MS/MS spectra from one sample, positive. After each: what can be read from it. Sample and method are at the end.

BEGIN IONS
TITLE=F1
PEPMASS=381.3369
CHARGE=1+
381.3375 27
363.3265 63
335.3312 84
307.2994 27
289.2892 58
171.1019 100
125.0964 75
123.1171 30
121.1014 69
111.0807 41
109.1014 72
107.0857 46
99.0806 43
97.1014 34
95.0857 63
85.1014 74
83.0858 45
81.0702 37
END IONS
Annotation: Composition C24H45O3+; not identified further. Confidence 0.98. RT 427 s.
Annotated peaks: 381.3375 = C24H45O3+ precursor; 363.3265 = C24H43O2+ loss of H2O; 335.3312 = C23H43O+ loss of CH2O2; 307.2994 = C21H39O+ loss of C3H6O2; 289.2892 = C21H37+ loss of C3H8O3; 171.1019 = C9H15O3+; 125.0964 = C8H13O+; 123.1171 = C9H15+; 121.1014 = C9H13+; 111.0807 = C7H11O+; 109.1014 = C8H13+; 107.0857 = C8H11+; 99.0806 = C6H11O+; 97.1014 = C7H13+; 95.0857 = C7H11+; 85.1014 = C6H13+; 83.0858 = C6H11+; 81.0702 = C6H9+

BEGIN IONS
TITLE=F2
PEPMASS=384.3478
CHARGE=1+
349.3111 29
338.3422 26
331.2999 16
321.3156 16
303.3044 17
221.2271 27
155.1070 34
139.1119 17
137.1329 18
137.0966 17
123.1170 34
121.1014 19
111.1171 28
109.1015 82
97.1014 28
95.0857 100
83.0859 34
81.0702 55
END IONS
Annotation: Composition C23H46NO3+; not identified further. Confidence 0.99. RT 403 s.
Annotated peaks: 349.3111 = C23H41O2+ loss of H2O + NH3; 338.3422 = C22H44NO+ loss of CH2O2; 331.2999 = C23H39O+ loss of 2 H2O + NH3; 321.3156 = C22H41O+ loss of CH5NO2; 303.3044 = C22H39+ loss of CH7NO3; 221.2271 = C16H29+; 155.1070 = C9H15O2+; 139.1119 = C9H15O+; 137.1329 = C10H17+; 137.0966 = C9H13O+; 123.1170 = C9H15+; 121.1014 = C9H13+; 111.1171 = C8H15+; 109.1015 = C8H13+; 97.1014 = C7H13+; 95.0857 = C7H11+; 83.0859 = C6H11+; 81.0702 = C6H9+

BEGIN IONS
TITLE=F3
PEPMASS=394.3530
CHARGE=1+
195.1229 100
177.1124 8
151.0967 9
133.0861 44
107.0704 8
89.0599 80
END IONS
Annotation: Likely formula C21H44O5 ([M+NH4]+, ion C21H48NO5+). Confidence 0.98. RT 363 s.
Ranked candidates for C21H44O5 [M+NH4]+: 2-[2-[2-(2-tridecoxyethoxy)ethoxy]ethoxy]ethanol, CCCCCCCCCCCCCOCCOCCOCCOCCO: 13%; 2-[2-[2-(2-tridecan-7-yloxyethoxy)ethoxy]ethoxy]ethanol, CCCCCCC(CCCCCC)OCCOCCOCCOCCO: 6%; CCCCCCCCCCCC(C)OCCOCCOCCOCCO (in silico): 4%; not listed: 77%
Annotated peaks: 195.1229 = C8H19O5+; 151.0967 = C6H15O4+; 107.0704 = C4H11O3+

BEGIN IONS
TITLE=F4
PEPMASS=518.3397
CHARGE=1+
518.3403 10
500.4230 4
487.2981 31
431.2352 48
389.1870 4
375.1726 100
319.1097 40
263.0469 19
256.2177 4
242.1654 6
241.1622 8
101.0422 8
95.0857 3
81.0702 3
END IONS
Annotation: No confident match or formula. RT 382 s.

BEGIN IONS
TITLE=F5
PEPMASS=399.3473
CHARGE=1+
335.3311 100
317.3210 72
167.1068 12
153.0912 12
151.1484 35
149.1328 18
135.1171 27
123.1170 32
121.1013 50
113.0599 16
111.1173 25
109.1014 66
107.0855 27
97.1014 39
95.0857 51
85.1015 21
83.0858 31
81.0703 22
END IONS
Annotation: Likely formula C24H46O4 ([M+H]+, ion C24H47O4+). Confidence 0.99. RT 378 s.
Annotated peaks: 335.3311 = C23H43O+ loss of CH2O2 + H2O; 317.3210 = C23H41+ loss of CH6O4; 167.1068 = C10H15O2+; 153.0912 = C9H13O2+; 151.1484 = C11H19+; 149.1328 = C11H17+; 135.1171 = C10H15+; 123.1170 = C9H15+; 121.1013 = C9H13+; 113.0599 = C6H9O2+; 111.1173 = C8H15+; 109.1014 = C8H13+; 107.0855 = C8H11+; 97.1014 = C7H13+; 95.0857 = C7H11+; 85.1015 = C6H13+; 83.0858 = C6H11+; 81.0703 = C6H9+

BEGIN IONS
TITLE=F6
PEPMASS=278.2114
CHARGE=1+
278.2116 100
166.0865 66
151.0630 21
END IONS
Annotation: C17H27NO2, seen as [M+H]+; assigned to 2-Ethylhexyl 4-(dimethylamino)benzoate, CCCCC(CC)COC(=O)c1ccc(N(C)C)cc1. Confidence 0.93. RT 378 s.
Ranked candidates for C17H27NO2 [M+H]+: 2-Ethylhexyl 4-(dimethylamino)benzoate, CCCCC(CC)COC(=O)c1ccc(N(C)C)cc1: 93%; not listed: 7%
Annotated peaks: 278.2116 = C17H28NO2+ precursor; 166.0865 = C9H12NO2+ (*OC(=O)c1ccc(N(C)C)cc1); 151.0630 = C8H9NO2+•

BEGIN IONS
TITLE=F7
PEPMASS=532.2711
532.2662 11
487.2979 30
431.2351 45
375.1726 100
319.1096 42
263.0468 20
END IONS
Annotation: Unassigned. RT 368 s.

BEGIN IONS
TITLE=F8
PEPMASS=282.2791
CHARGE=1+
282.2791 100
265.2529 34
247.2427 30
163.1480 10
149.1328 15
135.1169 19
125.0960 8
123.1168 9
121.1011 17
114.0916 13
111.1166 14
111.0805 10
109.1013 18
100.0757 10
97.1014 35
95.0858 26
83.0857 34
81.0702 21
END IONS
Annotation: C18H35NO, seen as [M+H]+: FA 18:1 amide. The chain is known only by its carbons and double bonds. RT 380 s.
Annotated peaks: 282.2791 = C18H36NO+ precursor; 265.2529 = C18H33O+ loss of NH3; 247.2427 = C18H31+ loss of H2O + NH3; 149.1328 = C11H17+; 135.1169 = C10H15+; 125.0960 = C8H13O+; 123.1168 = C9H15+; 121.1011 = C9H13+; 114.0916 = C6H12NO+; 111.1166 = C8H15+; 111.0805 = C7H11O+; 109.1013 = C8H13+; 100.0757 = C5H10NO+; 97.1014 = C7H13+; 95.0858 = C7H11+; 83.0857 = C6H11+; 81.0702 = C6H9+

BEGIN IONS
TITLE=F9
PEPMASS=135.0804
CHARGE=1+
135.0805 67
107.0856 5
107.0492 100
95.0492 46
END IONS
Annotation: Composition C9H11O+; not identified further. Confidence 1.00. RT 361 s.
Annotated peaks: 135.0805 = C9H11O+ precursor; 107.0856 = C8H11+ loss of CO; 107.0492 = C7H7O+ loss of C2H4; 95.0492 = C6H7O+ loss of C3H4

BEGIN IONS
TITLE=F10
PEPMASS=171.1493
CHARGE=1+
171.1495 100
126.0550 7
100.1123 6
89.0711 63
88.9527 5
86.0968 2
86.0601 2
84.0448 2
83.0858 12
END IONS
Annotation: Likely formula C9H18N2O ([M+H]+, ion C9H19N2O+). Confidence 0.91. RT 360 s.
Ranked candidates for C9H18N2O [M+H]+: 2-amino-N-cyclohexylpropanamide, CC(N)C(=O)NC1CCCCC1: 13%; 1-Cyclohexyl-3-ethylurea, CCNC(=O)NC1CCCCC1: 6%; not listed: 81%
Annotated peaks: 171.1495 = C9H19N2O+ precursor; 100.1123 = C6H14N+ loss of C3H5NO; 89.0711 = C3H9N2O+ loss of C6H10; 83.0858 = C6H11+ loss of C3H8N2O

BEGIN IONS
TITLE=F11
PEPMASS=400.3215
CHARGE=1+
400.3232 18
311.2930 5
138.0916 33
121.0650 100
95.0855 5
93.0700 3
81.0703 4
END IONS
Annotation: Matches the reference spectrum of FA 18:2 amide of tyramine: C26H41NO2, ion [M+H]+. The chain is known only by its carbons and double bonds. RT 372 s.
Annotated peaks: 400.3232 = C26H42NO2+ precursor; 138.0916 = C8H12NO+; 121.0650 = C8H9O+; 95.0855 = C7H11+; 93.0700 = C7H9+; 81.0703 = C6H9+

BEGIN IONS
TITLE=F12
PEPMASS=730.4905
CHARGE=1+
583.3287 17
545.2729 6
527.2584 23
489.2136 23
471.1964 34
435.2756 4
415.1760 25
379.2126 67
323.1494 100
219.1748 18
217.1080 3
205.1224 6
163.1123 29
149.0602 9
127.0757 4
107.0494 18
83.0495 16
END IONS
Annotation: Likely formula C42H64O9 ([M+NH4]+, ion C42H68NO9+). Confidence 0.91. RT 413 s.
Ranked candidates for C42H64O9 [M+NH4]+: CCC(=O)OCC(CO)(COC(=O)CCc1cc(C(C)(C)C)c(O)c(C(C)(C)C)c1)COC(=O)CCc1cc(C(C)(C)C)c(O)c(C(C)(C)C)c1 (in silico): 12%; CC(C)(C)c1cc(CCC(=O)OCC(CO)(COCC2CO2)COC(=O)CCc2cc(C(C)(C)C)c(O)c(C(C)(C)C)c2)cc(C(C)(C)C)c1O (in silico): 8%; not listed: 80%
Annotated peaks: 489.2136 = C26H33O9+; 435.2756 = C25H39O6+; 415.1760 = C23H27O7+; 379.2126 = C21H31O6+; 323.1494 = C17H23O6+; 219.1748 = C15H23O+; 205.1224 = C13H17O2+; 163.1123 = C11H15O+; 149.0602 = C9H9O2+; 107.0494 = C7H7O+; 83.0495 = C5H7O+

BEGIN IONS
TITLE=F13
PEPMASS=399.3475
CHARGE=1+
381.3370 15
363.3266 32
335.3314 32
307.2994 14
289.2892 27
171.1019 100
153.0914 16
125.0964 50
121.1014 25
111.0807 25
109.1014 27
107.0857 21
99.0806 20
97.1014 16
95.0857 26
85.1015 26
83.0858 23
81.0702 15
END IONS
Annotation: Likely formula C24H46O4 ([M+H]+, ion C24H47O4+). Confidence 0.95. RT 427 s.
Annotated peaks: 381.3370 = C24H45O3+ loss of H2O; 363.3266 = C24H43O2+ loss of 2 H2O; 335.3314 = C23H43O+ loss of CH2O2 + H2O; 307.2994 = C21H39O+ loss of C3H8O3; 289.2892 = C21H37+; 171.1019 = C9H15O3+; 153.0914 = C9H13O2+; 125.0964 = C8H13O+; 121.1014 = C9H13+; 111.0807 = C7H11O+; 109.1014 = C8H13+; 107.0857 = C8H11+; 99.0806 = C6H11O+; 97.1014 = C7H13+; 95.0857 = C7H11+; 85.1015 = C6H13+; 83.0858 = C6H11+; 81.0702 = C6H9+

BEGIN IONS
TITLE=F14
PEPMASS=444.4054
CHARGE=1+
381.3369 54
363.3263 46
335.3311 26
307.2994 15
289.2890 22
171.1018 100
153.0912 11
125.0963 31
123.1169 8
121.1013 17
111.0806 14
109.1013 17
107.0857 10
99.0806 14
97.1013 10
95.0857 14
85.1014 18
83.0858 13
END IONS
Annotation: Likely formula C26H50O4 ([M+NH4]+, ion C26H54NO4+). Confidence 0.98. RT 425 s.
Annotated peaks: 381.3369 = C24H45O3+ loss of C2H9NO; 363.3263 = C24H43O2+ loss of C2H11NO2; 335.3311 = C23H43O+; 171.1018 = C9H15O3+; 153.0912 = C9H13O2+; 125.0963 = C8H13O+; 123.1169 = C9H15+; 121.1013 = C9H13+; 111.0806 = C7H11O+; 109.1013 = C8H13+; 107.0857 = C8H11+; 99.0806 = C6H11O+; 97.1013 = C7H13+; 95.0857 = C7H11+; 85.1014 = C6H13+; 83.0858 = C6H11+

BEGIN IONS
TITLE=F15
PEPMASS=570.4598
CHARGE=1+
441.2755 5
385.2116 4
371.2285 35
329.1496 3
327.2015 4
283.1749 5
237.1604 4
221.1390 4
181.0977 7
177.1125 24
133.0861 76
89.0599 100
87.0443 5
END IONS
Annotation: Likely formula C29H60O9 ([M+NH4]+, ion C29H64NO9+). Confidence 0.95. RT 359 s.
Ranked candidates for C29H60O9 [M+NH4]+: CCCCCCCCCCCC(C)OCCOCCOCCOCCOCCOCCOCCOCCO: 26%; CCCCCCCCCCCCCOCCOCCOCCOCCOCCOCCOCCOCCO: 14%; CCCCCCCCCCC(CC)OCCOCCOCCOCCOCCOCCOCCOCCO (in silico): 4%; CCCCCCC(CCCCCC)OCCOCCOCCOCCOCCOCCOCCOCCO (in silico): 3%; not listed: 53%
Annotated peaks: 371.2285 = C16H35O9+; 283.1749 = C12H27O7+; 177.1125 = C8H17O4+; 133.0861 = C6H13O3+; 89.0599 = C4H9O2+; 87.0443 = C4H7O2+

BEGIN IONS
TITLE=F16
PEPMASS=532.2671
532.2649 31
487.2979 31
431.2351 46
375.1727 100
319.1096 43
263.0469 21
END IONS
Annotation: Unknown. RT 367 s.

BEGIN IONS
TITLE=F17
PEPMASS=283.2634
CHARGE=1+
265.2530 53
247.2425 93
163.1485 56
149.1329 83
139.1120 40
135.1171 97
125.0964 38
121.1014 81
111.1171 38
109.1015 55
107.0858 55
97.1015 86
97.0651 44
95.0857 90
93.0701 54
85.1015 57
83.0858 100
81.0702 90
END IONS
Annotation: Composition C18H35O2+; not identified further. Confidence 1.00. RT 406 s.
Annotated peaks: 265.2530 = C18H33O+ loss of H2O; 247.2425 = C18H31+ loss of 2 H2O; 149.1329 = C11H17+; 139.1120 = C9H15O+; 135.1171 = C10H15+; 125.0964 = C8H13O+; 121.1014 = C9H13+; 111.1171 = C8H15+; 109.1015 = C8H13+; 107.0858 = C8H11+; 97.1015 = C7H13+; 97.0651 = C6H9O+; 95.0857 = C7H11+; 93.0701 = C7H9+; 85.1015 = C6H13+; 83.0858 = C6H11+; 81.0702 = C6H9+

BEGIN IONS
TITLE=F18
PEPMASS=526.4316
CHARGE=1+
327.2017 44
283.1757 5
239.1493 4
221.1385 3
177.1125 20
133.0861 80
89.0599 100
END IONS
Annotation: Likely formula C27H56O8 ([M+NH4]+, ion C27H60NO8+). Confidence 0.99. RT 359 s.
Ranked candidates for C27H56O8 [M+NH4]+: CCCCCCCCCCCCCOCCOCCOCCOCCOCCOCCOCCO: 19%; CCCCCCCCCCCC(C)OCCOCCOCCOCCOCCOCCOCCO (in silico): 10%; not listed: 71%
Annotated peaks: 327.2017 = C14H31O8+; 283.1757 = C12H27O7+; 239.1493 = C10H23O6+

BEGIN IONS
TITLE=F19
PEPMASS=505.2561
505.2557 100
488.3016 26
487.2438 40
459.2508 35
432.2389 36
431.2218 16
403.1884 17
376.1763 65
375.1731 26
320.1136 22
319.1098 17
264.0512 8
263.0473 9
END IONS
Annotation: Not annotated. RT 411 s.

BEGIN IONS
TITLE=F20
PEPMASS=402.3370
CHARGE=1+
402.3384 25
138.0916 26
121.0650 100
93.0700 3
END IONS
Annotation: Likely formula C26H43NO2 ([M+H]+, ion C26H44NO2+). Confidence 0.94. RT 393 s.
Annotated peaks: 402.3384 = C26H44NO2+ precursor; 138.0916 = C8H12NO+; 121.0650 = C8H9O+

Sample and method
Sample origin: Homo sapiens
MS platform: Q Exactive
Method: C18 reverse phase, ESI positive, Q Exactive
Material: tooth powder
Clinical group: no disease reported
Extract: methanol-water (1:1)
Title: phase2 1000 teeth
